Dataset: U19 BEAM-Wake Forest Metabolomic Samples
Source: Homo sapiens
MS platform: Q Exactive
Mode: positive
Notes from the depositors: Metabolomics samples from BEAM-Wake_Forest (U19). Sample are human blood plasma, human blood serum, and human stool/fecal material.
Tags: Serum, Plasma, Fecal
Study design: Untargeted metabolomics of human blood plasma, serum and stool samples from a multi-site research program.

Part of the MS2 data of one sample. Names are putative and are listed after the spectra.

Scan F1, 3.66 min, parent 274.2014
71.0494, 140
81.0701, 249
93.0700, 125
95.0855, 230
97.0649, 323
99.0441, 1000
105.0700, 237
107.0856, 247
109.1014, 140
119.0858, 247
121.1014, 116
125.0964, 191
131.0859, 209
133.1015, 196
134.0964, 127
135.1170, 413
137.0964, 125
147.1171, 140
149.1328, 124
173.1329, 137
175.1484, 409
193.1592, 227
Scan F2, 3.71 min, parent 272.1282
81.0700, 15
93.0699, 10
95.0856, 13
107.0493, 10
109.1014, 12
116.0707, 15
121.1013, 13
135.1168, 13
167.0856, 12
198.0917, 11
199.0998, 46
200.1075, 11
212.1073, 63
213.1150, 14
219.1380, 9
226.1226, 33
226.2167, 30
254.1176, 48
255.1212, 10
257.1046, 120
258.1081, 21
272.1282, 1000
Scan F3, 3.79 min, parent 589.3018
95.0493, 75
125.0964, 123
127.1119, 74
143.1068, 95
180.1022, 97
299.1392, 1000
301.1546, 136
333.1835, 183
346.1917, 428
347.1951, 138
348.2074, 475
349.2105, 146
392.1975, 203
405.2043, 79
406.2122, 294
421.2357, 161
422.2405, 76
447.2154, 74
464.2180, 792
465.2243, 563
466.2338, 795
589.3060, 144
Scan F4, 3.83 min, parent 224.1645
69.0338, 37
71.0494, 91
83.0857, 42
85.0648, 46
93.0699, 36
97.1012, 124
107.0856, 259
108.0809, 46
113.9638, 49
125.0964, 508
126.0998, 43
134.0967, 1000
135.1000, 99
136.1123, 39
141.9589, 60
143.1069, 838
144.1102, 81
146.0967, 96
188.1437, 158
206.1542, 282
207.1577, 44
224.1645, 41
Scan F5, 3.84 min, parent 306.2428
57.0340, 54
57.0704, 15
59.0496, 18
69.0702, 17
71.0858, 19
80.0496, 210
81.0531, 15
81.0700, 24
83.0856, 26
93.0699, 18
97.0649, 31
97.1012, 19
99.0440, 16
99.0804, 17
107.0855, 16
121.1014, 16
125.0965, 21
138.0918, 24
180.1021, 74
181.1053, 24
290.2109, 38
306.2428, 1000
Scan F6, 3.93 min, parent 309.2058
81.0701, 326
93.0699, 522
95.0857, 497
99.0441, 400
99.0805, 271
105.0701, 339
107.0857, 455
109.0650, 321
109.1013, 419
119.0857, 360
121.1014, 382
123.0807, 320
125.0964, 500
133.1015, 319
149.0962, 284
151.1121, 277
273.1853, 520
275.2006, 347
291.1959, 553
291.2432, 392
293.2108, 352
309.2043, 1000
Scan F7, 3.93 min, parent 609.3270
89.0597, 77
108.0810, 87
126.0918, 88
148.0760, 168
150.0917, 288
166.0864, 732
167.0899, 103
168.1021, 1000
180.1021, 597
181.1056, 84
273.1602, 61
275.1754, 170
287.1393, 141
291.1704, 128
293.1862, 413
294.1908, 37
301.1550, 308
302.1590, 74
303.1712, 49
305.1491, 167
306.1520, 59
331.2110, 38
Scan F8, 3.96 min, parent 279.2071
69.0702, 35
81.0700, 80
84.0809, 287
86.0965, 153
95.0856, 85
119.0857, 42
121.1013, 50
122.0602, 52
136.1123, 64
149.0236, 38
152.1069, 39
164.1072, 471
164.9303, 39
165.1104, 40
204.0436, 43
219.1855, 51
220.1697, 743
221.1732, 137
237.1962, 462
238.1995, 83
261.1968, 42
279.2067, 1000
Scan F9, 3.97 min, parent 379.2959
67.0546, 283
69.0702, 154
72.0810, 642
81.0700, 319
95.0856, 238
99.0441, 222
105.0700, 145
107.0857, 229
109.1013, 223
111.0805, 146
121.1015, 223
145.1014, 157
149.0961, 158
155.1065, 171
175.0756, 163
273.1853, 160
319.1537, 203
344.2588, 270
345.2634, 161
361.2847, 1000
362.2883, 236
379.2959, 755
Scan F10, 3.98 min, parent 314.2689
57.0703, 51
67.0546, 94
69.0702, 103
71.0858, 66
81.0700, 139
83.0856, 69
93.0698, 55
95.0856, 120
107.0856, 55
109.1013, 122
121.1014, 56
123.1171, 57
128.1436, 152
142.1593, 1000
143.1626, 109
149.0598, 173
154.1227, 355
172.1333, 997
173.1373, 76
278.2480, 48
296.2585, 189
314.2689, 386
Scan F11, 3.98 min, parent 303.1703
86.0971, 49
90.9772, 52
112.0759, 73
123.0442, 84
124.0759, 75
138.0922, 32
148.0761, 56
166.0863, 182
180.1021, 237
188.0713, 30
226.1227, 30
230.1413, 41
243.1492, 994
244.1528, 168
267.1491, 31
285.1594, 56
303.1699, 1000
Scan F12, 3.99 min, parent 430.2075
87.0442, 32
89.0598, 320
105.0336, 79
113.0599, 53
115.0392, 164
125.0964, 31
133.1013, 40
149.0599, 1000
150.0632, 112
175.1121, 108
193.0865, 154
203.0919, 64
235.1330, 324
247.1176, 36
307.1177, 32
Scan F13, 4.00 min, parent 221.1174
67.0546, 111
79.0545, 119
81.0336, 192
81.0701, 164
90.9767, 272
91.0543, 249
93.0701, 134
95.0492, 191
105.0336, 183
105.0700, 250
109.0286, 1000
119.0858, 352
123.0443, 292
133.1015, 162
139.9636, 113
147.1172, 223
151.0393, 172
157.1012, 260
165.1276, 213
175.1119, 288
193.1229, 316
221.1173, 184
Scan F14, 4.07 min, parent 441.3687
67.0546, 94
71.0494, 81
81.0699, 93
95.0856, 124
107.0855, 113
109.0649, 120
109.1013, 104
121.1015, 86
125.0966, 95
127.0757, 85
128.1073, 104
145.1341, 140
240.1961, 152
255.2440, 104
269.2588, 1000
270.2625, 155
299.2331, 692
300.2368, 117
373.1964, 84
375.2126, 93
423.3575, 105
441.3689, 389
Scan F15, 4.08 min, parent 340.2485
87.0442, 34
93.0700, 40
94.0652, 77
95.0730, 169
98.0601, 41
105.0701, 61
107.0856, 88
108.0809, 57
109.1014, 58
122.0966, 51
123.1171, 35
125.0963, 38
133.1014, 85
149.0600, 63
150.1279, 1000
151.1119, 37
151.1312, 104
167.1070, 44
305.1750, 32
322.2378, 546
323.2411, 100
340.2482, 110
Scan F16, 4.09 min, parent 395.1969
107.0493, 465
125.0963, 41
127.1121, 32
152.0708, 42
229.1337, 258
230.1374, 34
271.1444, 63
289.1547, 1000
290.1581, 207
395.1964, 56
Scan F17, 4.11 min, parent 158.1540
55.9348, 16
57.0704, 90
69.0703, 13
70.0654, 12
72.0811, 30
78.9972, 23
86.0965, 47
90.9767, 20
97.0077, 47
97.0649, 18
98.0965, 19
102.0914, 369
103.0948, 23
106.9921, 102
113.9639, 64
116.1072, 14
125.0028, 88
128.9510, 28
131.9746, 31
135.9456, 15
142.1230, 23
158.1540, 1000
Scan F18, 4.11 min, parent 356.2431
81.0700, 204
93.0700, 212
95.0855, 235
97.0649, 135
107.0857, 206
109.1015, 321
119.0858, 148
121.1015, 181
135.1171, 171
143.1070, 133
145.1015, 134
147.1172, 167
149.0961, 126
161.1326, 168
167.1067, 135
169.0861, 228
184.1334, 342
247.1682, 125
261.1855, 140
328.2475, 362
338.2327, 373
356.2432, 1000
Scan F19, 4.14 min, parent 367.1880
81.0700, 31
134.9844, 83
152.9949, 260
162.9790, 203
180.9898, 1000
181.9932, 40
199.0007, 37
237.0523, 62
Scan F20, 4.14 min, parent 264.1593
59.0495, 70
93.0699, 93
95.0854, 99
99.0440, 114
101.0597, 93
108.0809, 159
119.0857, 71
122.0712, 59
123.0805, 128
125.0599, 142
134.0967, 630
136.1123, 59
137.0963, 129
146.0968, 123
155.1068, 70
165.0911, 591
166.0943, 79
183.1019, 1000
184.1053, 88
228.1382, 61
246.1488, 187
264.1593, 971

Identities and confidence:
F1 (274.2014): Ion formula C14H28NO4+; adduct and structure open. Confidence 0.99.
Annotated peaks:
- 71.0494: C4H7O+
- 81.0701: C6H9+ (loss of C8H19NO4)
- 93.0700: C7H9+ (loss of C7H19NO4)
- 95.0855: C7H11+ (loss of C7H17NO4)
- 97.0649: C6H9O+ (loss of C8H19NO3)
- 99.0441: C5H7O2+ (loss of C9H21NO2)
- 105.0700: C8H9+ (loss of C6H19NO4)
- 107.0856: C8H11+ (loss of C6H17NO4)
- 109.1014: C8H13+ (loss of C6H15NO4)
- 119.0858: C9H11+ (loss of C5H17NO4)
- 121.1014: C9H13+ (loss of C5H15NO4)
- 125.0964: C8H13O+ (loss of C6H15NO3)
- 131.0859: C10H11+ (loss of C4H17NO4)
- 133.1015: C10H13+ (loss of C4H15NO4)
- 135.1170: C10H15+ (loss of C4H13NO4)
- 137.0964: C9H13O+ (loss of C5H15NO3)
- 147.1171: C11H15+ (loss of C3H13NO4)
- 149.1328: C11H17+ (loss of C3H11NO4)
- 173.1329: C13H17+ (loss of CH11NO4)
- 175.1484: C13H19+ (loss of CH9NO4)
- 193.1592: C13H21O+ (loss of CH7NO3)
F2 (272.1282): Ion formula C16H18NO3+; adduct and structure open. Confidence 0.99.
Annotated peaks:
- 81.0700: C6H9+ (loss of C10H9NO3)
- 93.0699: C7H9+ (loss of C9H9NO3)
- 95.0856: C7H11+ (loss of C9H7NO3)
- 107.0493: C7H7O+ (loss of C9H11NO2)
- 109.1014: C8H13+ (loss of C8H5NO3)
- 116.0707: C5H10NO2+ (loss of C11H8O)
- 121.1013: C9H13+ (loss of C7H5NO3)
- 135.1168: C10H15+ (loss of C6H3NO3)
- 167.0856: C13H11+ (loss of C3H7NO3)
- 198.0917: C13H12NO+ (loss of C3H6O2)
- 199.0998: C13H13NO+•
- 200.1075: C13H14NO+ (loss of C3H4O2)
- 212.1073: C14H14NO+ (loss of C2H4O2)
- 213.1150: C14H15NO+•
- 226.1226: C15H16NO+ (loss of CH2O2)
- 254.1176: C16H16NO2+ (loss of H2O)
- 257.1046: C15H15NO3+•
- 272.1282: precursor
F3 (589.3018): Ion C33H41N4O6+, likely [M+H]+ of C33H40N4O6; structure open. Class: Tetrapyrroles and derivatives. Confidence 0.96.
Annotated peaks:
- 95.0493: C6H7O+
- 125.0964: C8H13O+
- 127.1119: C8H15O+
- 143.1068: C8H15O2+
- 180.1022: C10H14NO2+
- 299.1392: C17H19N2O3+
- 301.1546: C17H21N2O3+
- 333.1835: C21H23N3O+•
- 346.1917: C22H24N3O+
- 348.2074: C22H26N3O+
- 392.1975: C23H26N3O3+ (loss of C10H15NO3)
- 406.2122: C24H28N3O3+ (loss of C9H13NO3)
- 421.2357: C25H31N3O3+•
- 464.2180: C26H30N3O5+ (loss of C7H11NO)
- 466.2338: C26H32N3O5+ (loss of C7H9NO)
- 589.3060: precursor
F4 (224.1645): Ion formula C13H22NO2+; adduct and structure open. Confidence 1.00.
Annotated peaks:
- 71.0494: C4H7O+ (loss of C9H15NO)
- 83.0857: C6H11+ (loss of C7H11NO2)
- 85.0648: C5H9O+ (loss of C8H13NO)
- 97.1012: C7H13+ (loss of C6H9NO2)
- 107.0856: C8H11+ (loss of C5H11NO2)
- 108.0809: C7H10N+ (loss of C6H12O2)
- 125.0964: C8H13O+ (loss of C5H9NO)
- 134.0967: C9H12N+ (loss of C4H10O2)
- 143.1069: C8H15O2+ (loss of C5H7N)
- 146.0967: C10H12N+ (loss of C3H10O2)
- 188.1437: C13H18N+ (loss of 2 H2O)
- 206.1542: C13H20NO+ (loss of H2O)
- 224.1645: precursor
F5 (306.2428): Ion formula C19H32NO2+; adduct and structure open.
Annotated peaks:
- 57.0340: C3H5O+
- 57.0704: C4H9+
- 59.0496: C3H7O+
- 69.0702: C5H9+
- 71.0858: C5H11+
- 80.0496: C5H6N+
- 81.0700: C6H9+
- 83.0856: C6H11+
- 93.0699: C7H9+
- 97.0649: C6H9O+
- 97.1012: C7H13+
- 99.0440: C5H7O2+
- 99.0804: C6H11O+
- 107.0855: C8H11+ (loss of C11H21NO2)
- 121.1014: C9H13+ (loss of C10H19NO2)
- 125.0965: C8H13O+ (loss of C11H19NO)
- 138.0918: C8H12NO+ (loss of C11H20O)
- 180.1021: C10H14NO2+ (loss of C9H18)
- 290.2109: C18H28NO2+ (loss of CH4)
- 306.2428: precursor
F6 (309.2058): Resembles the [M+H-H2O]+ spectrum of FA 18:3;O2 (m/z 293.2111); the precursor differs by +O. That gives C18H29O4+. The link is tentative.
Annotated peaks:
- 81.0701: C6H9+
- 93.0699: C7H9+
- 95.0857: C7H11+
- 99.0441: C5H7O2+
- 99.0805: C6H11O+
- 105.0701: C8H9+
- 107.0857: C8H11+
- 109.0650: C7H9O+
- 109.1013: C8H13+
- 119.0857: C9H11+ (loss of C9H18O4)
- 121.1014: C9H13+ (loss of C9H16O4)
- 123.0807: C8H11O+ (loss of C10H18O3)
- 125.0964: C8H13O+ (loss of C10H16O3)
- 133.1015: C10H13+ (loss of C8H16O4)
- 149.0962: C10H13O+ (loss of C8H16O3)
- 151.1121: C10H15O+ (loss of C8H14O3)
- 291.1959: C18H27O3+ (loss of H2O)
- 309.2043: precursor
F7 (609.3270): Ion C33H45N4O7+, likely [M+H]+ of C33H44N4O7; structure open.
Annotated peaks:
- 108.0810: C7H10N+
- 126.0918: C7H12NO+
- 148.0760: C9H10NO+
- 150.0917: C9H12NO+
- 166.0864: C9H12NO2+
- 168.1021: C9H14NO2+
- 180.1021: C10H14NO2+
- 273.1602: C16H21N2O2+
- 275.1754: C16H23N2O2+
- 287.1393: C16H19N2O3+
- 291.1704: C16H23N2O3+
- 293.1862: C16H25N2O3+
- 301.1550: C17H21N2O3+
- 303.1712: C17H23N2O3+
- 305.1491: C16H21N2O4+
F8 (279.2071): Ion C16H27N2O2+, likely [M+H]+ of C16H26N2O2; structure open.
Annotated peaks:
- 69.0702: C5H9+
- 81.0700: C6H9+ (loss of C10H18N2O2)
- 84.0809: C5H10N+ (loss of C11H17NO2)
- 86.0965: C5H12N+ (loss of C11H15NO2)
- 95.0856: C7H11+ (loss of C9H16N2O2)
- 119.0857: C9H11+ (loss of C7H16N2O2)
- 121.1013: C9H13+ (loss of C7H14N2O2)
- 122.0602: C7H8NO+ (loss of C9H19NO)
- 136.1123: C9H14N+ (loss of C7H13NO2)
- 152.1069: C9H14NO+ (loss of C7H13NO)
- 164.1072: C10H14NO+ (loss of C6H13NO)
- 219.1855: C14H23N2+ (loss of C2H4O2)
- 220.1697: C14H22NO+ (loss of C2H5NO)
- 237.1962: C14H25N2O+ (loss of C2H2O)
- 261.1968: C16H25N2O+ (loss of H2O)
- 279.2067: precursor
F9 (379.2959): Best ion formula, uncertain: C22H39N2O3+.
Annotated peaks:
- 67.0546: C5H7+
- 69.0702: C5H9+
- 72.0810: C4H10N+
- 81.0700: C6H9+
- 95.0856: C7H11+
- 99.0441: C5H7O2+
- 105.0700: C8H9+
- 107.0857: C8H11+
- 109.1013: C8H13+
- 111.0805: C7H11O+
- 121.1015: C9H13+
- 145.1014: C11H13+
- 149.0961: C10H13O+
- 155.1065: C9H15O2+
- 175.0756: C11H11O2+
- 344.2588: C22H34NO2+ (loss of H2O + NH3)
- 361.2847: C22H37N2O2+ (loss of H2O)
- 379.2959: precursor
F10 (314.2689): Ion formula C18H36NO3+; adduct and structure open.
Annotated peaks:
- 57.0703: C4H9+
- 67.0546: C5H7+
- 69.0702: C5H9+
- 71.0858: C5H11+
- 81.0700: C6H9+
- 83.0856: C6H11+
- 93.0698: C7H9+
- 95.0856: C7H11+
- 107.0856: C8H11+
- 109.1013: C8H13+
- 121.1014: C9H13+ (loss of C9H23NO3)
- 123.1171: C9H15+ (loss of C9H21NO3)
- 128.1436: C8H18N+ (loss of C10H18O3)
- 142.1593: C9H20N+ (loss of C9H16O3)
- 154.1227: C9H16NO+ (loss of C9H20O2)
- 172.1333: C9H18NO2+ (loss of C9H18O)
- 278.2480: C18H32NO+ (loss of 2 H2O)
- 296.2585: C18H34NO2+ (loss of H2O)
- 314.2689: precursor
F11 (303.1703): Ion formula C17H23N2O3+; adduct and structure open. Class: Tetrapyrroles and derivatives. Possibly formed in the source. Confidence 0.99.
Annotated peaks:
- 86.0971: C5H12N+
- 112.0759: C6H10NO+ (loss of C11H13NO2)
- 123.0442: C7H7O2+ (loss of C10H16N2O)
- 124.0759: C7H10NO+ (loss of C10H13NO2)
- 148.0761: C9H10NO+ (loss of C8H13NO2)
- 166.0863: C9H12NO2+ (loss of C8H11NO)
- 180.1021: C10H14NO2+ (loss of C7H9NO)
- 243.1492: C15H19N2O+ (loss of C2H4O2)
- 285.1594: C17H21N2O2+ (loss of H2O)
- 303.1699: precursor
F12 (430.2075): Ion C20H32NO9+, likely [M+NH4]+ of C20H28O9; structure open. Class: Benzene and substituted derivatives.
Annotated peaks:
- 89.0598: C4H9O2+
- 105.0336: C7H5O+
- 113.0599: C6H9O2+
- 115.0392: C5H7O3+
- 149.0599: C9H9O2+
- 175.1121: C12H15O+
- 193.0865: C11H13O3+
- 203.0919: C9H15O5+
- 235.1330: C14H19O3+ (loss of C6H13NO6)
Possible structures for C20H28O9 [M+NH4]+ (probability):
- O=C(CCCC(=O)OCCOCCOC(=O)c1ccccc1)OCCOCCO (in silico): 0.12
- something else: 0.88
F13 (221.1174): Ion formula C13H17O3+; adduct and structure open.
Annotated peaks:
- 67.0546: C5H7+ (loss of C8H10O3)
- 79.0545: C6H7+ (loss of C7H10O3)
- 81.0336: C5H5O+ (loss of C8H12O2)
- 81.0701: C6H9+ (loss of C7H8O3)
- 91.0543: C7H7+ (loss of C6H10O3)
- 93.0701: C7H9+ (loss of C6H8O3)
- 95.0492: C6H7O+ (loss of C7H10O2)
- 105.0336: C7H5O+ (loss of C6H12O2)
- 105.0700: C8H9+ (loss of C5H8O3)
- 109.0286: C6H5O2+ (loss of C7H12O)
- 119.0858: C9H11+ (loss of C4H6O3)
- 123.0443: C7H7O2+ (loss of C6H10O)
- 133.1015: C10H13+ (loss of C3H4O3)
- 147.1172: C11H15+ (loss of C2H2O3)
- 151.0393: C8H7O3+ (loss of C5H10)
- 157.1012: C12H13+ (loss of CH2O2 + H2O)
- 165.1276: C11H17O+ (loss of C2O2)
- 175.1119: C12H15O+ (loss of CH2O2)
- 193.1229: C12H17O2+ (loss of CO)
- 221.1173: precursor
F14 (441.3687): Best ion formula, uncertain: C25H49N2O4+. Confidence 0.61.
Annotated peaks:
- 67.0546: C5H7+
- 71.0494: C4H7O+
- 81.0699: C6H9+
- 95.0856: C7H11+
- 107.0855: C8H11+
- 109.0649: C7H9O+
- 109.1013: C8H13+
- 121.1015: C9H13+
- 125.0966: C8H13O+
- 127.0757: C7H11O2+
- 128.1073: C7H14NO+
- 145.1341: C7H17N2O+
- 240.1961: C14H26NO2+
- 255.2440: C15H31N2O+ (loss of C10H18O3)
- 269.2588: C16H33N2O+ (loss of C9H16O3)
- 299.2331: C16H31N2O3+ (loss of C9H18O)
- 423.3575: C25H47N2O3+ (loss of H2O)
- 441.3689: precursor
F15 (340.2485): Ion C19H34NO4+, likely [M+H]+ of C19H33NO4; structure open. Confidence 0.88.
Annotated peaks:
- 93.0700: C7H9+
- 94.0652: C6H8N+
- 98.0601: C5H8NO+
- 105.0701: C8H9+
- 107.0856: C8H11+
- 108.0809: C7H10N+
- 109.1014: C8H13+
- 122.0966: C8H12N+
- 133.1014: C10H13+
- 149.0600: C9H9O2+ (loss of C10H25NO2)
- 150.1279: C10H16N+ (loss of C9H18O4)
- 167.1070: C10H15O2+ (loss of C9H19NO2)
- 322.2378: C19H32NO3+ (loss of H2O)
- 340.2482: precursor
F16 (395.1969): Ion C23H27N2O4+, likely [M+H]+ of C23H26N2O4; structure open. Confidence 0.96.
Annotated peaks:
- 107.0493: C7H7O+
- 125.0963: C8H13O+
- 152.0708: C8H10NO2+
- 229.1337: C14H17N2O+ (loss of C9H10O3)
- 271.1444: C16H19N2O2+ (loss of C7H8O2)
- 289.1547: C16H21N2O3+ (loss of C7H6O)
- 395.1964: precursor
F17 (158.1540): Ion formula C9H20NO+; adduct and structure open.
Annotated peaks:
- 57.0704: C4H9+ (loss of C5H11NO)
- 72.0811: C4H10N+ (loss of C5H10O)
- 86.0965: C5H12N+ (loss of C4H8O)
- 98.0965: C6H12N+ (loss of C3H8O)
- 102.0914: C5H12NO+ (loss of C4H8)
- 142.1230: C8H16NO+ (loss of CH4)
- 158.1540: precursor
F18 (356.2431): Ion formula C19H34NO5+; adduct and structure open.
Annotated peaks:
- 81.0700: C6H9+
- 93.0700: C7H9+
- 95.0855: C7H11+
- 97.0649: C6H9O+
- 107.0857: C8H11+
- 109.1015: C8H13+
- 119.0858: C9H11+
- 121.1015: C9H13+
- 135.1171: C10H15+
- 143.1070: C8H15O2+
- 145.1015: C11H13+
- 147.1172: C11H15+
- 149.0961: C10H13O+
- 161.1326: C12H17+ (loss of C7H17NO5)
- 167.1067: C10H15O2+ (loss of C9H19NO3)
- 169.0861: C9H13O3+ (loss of C10H21NO2)
- 184.1334: C10H18NO2+ (loss of C9H16O3)
- 261.1855: C17H25O2+ (loss of C2H9NO3)
- 338.2327: C19H32NO4+ (loss of H2O)
- 356.2432: precursor
F19 (367.1880): Ion C16H32O7P+, likely [M+H]+ of C16H31O7P; structure open. Class: Organic phosphonic acids and derivatives.
Annotated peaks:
- 134.9844: C3H4O4P+
- 152.9949: C3H6O5P+
- 162.9790: C4H4O5P+
- 180.9898: C4H6O6P+ (loss of C12H26O)
- 237.0523: C8H14O6P+ (loss of C8H18O)
Possible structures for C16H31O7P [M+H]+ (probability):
- CCCCOC(=O)CC(C(=O)O)P(=O)(OCCCC)OCCCC (in silico): 0.07
- CCCCOC(=O)CC(C(=O)OCCCC)P(=O)(OCC)OCC (in silico): 0.05
- something else: 0.88
F20 (264.1593): Ion formula C15H22NO3+; adduct and structure open.
Annotated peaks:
- 59.0495: C3H7O+
- 93.0699: C7H9+ (loss of C8H13NO3)
- 95.0854: C7H11+ (loss of C8H11NO3)
- 99.0440: C5H7O2+ (loss of C10H15NO)
- 101.0597: C5H9O2+ (loss of C10H13NO)
- 108.0809: C7H10N+ (loss of C8H12O3)
- 119.0857: C9H11+ (loss of C6H11NO3)
- 123.0805: C8H11O+ (loss of C7H11NO2)
- 125.0599: C7H9O2+ (loss of C8H13NO)
- 134.0967: C9H12N+ (loss of C6H10O3)
- 136.1123: C9H14N+ (loss of C6H8O3)
- 137.0963: C9H13O+ (loss of C6H9NO2)
- 146.0968: C10H12N+ (loss of C5H10O3)
- 155.1068: C9H15O2+ (loss of C6H7NO)
- 165.0911: C10H13O2+ (loss of C5H9NO)
- 183.1019: C10H15O3+ (loss of C5H7N)
- 228.1382: C15H18NO+ (loss of 2 H2O)
- 246.1488: C15H20NO2+ (loss of H2O)
- 264.1593: precursor
